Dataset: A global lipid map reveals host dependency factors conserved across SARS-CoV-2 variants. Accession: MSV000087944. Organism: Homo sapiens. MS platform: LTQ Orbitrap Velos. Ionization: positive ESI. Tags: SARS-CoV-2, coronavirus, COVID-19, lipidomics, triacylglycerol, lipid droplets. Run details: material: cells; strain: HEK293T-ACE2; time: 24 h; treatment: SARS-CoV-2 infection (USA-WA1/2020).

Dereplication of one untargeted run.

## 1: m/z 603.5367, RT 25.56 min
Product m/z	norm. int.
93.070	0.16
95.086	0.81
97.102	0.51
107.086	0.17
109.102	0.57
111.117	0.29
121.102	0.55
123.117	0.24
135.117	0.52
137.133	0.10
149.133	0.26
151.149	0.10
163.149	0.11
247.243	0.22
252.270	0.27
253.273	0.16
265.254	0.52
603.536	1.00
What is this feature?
Ion C39H71O4+, likely [M+H-H2O]+ of C39H72O5; structure open. Class: Glycerolipids. Estimated probability 0.96.
Peaks:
603.536 = C39H71O4+ (precursor)
265.254 = C18H33O+
247.243 = C18H31+
163.149 = C12H19+
151.149 = C11H19+
149.133 = C11H17+
137.133 = C10H17+
135.117 = C10H15+
123.117 = C9H15+
121.102 = C9H13+
111.117 = C8H15+
109.102 = C8H13+
107.086 = C8H11+
97.102 = C7H13+
95.086 = C7H11+
93.070 = C7H9+

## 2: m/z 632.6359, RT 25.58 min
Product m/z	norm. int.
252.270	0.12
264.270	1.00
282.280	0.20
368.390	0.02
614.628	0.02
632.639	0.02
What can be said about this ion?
Head-group and chain ions give ceramide: Cer 18:1;O2/24:0, C42H83NO3, [M+H-H2O]+.
Peaks:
632.639 = C42H82NO2+ (precursor)
282.280 = C18H36NO+
264.270 = C18H34N+
252.270 = C17H34N+

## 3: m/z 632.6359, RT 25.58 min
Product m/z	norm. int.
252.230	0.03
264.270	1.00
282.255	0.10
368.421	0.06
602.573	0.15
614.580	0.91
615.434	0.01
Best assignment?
Cer 18:1;O2/24:0, C42H83NO3, [M+H-H2O]+; ceramide by its class-specific fragments.
Peaks:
264.270 = C18H34N+

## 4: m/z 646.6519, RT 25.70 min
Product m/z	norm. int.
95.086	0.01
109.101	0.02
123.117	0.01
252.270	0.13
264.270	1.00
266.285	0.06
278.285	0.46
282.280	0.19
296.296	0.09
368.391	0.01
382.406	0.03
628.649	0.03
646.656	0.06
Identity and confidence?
[M+H-H2O]+ of Cer 43:1;O2, C43H85NO3 (rule-based lipid annotation).
Peaks:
646.656 = C43H84NO2+ (precursor)
296.296 = C19H38NO+
282.280 = C18H36NO+
278.285 = C19H36N+
266.285 = C18H36N+
264.270 = C18H34N+
252.270 = C17H34N+

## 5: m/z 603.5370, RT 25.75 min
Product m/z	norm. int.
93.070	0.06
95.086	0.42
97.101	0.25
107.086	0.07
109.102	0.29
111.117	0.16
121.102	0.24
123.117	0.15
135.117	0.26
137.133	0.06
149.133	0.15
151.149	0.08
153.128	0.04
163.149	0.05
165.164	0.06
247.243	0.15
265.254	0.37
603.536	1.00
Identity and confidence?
Ion C39H71O4+, likely [M+H-H2O]+ of C39H72O5; structure open. Class: Glycerolipids. Estimated probability 0.96.
Peaks:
603.536 = C39H71O4+ (precursor)
265.254 = C18H33O+
247.243 = C18H31+
165.164 = C12H21+
163.149 = C12H19+
153.128 = C10H17O+
151.149 = C11H19+
149.133 = C11H17+
137.133 = C10H17+
135.117 = C10H15+
123.117 = C9H15+
121.102 = C9H13+
111.117 = C8H15+
109.102 = C8H13+
107.086 = C8H11+
97.101 = C7H13+
95.086 = C7H11+
93.070 = C7H9+
